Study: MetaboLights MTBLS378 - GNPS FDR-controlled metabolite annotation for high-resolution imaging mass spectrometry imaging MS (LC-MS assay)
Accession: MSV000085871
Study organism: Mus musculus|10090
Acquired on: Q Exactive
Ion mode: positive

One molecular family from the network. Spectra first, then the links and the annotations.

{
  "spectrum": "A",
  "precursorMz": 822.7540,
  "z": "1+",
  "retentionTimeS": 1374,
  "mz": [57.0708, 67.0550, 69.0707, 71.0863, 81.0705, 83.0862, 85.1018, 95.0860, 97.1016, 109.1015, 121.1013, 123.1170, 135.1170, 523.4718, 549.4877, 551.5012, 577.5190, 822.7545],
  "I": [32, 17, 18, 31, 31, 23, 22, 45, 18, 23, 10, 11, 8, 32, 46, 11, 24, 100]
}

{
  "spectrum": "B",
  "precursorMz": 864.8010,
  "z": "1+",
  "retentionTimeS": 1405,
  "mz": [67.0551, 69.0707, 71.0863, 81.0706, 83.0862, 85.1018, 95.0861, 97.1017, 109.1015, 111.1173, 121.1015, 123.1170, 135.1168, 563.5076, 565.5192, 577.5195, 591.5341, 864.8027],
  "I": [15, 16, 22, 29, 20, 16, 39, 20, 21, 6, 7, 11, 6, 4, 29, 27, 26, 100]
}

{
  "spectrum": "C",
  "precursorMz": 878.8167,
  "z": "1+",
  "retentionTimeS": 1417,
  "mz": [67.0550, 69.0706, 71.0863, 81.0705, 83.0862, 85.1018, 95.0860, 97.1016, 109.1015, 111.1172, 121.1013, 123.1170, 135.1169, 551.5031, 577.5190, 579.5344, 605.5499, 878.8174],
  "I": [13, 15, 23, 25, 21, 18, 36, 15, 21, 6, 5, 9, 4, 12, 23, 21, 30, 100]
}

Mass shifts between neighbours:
C vs A: delta m/z 56.0627, +C4H8
B vs A: delta m/z 42.0471, +C3H6

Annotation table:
A: Level 3: TG 48:1 | C51H96O6 | [M+NH4]+. Only the total of carbons and double bonds is known.
C: Lipid: TG 52:1 (C55H104O6, [M+NH4]+).
B: triacylglycerol; TG 51:1; C54H102O6; [M+NH4]+.
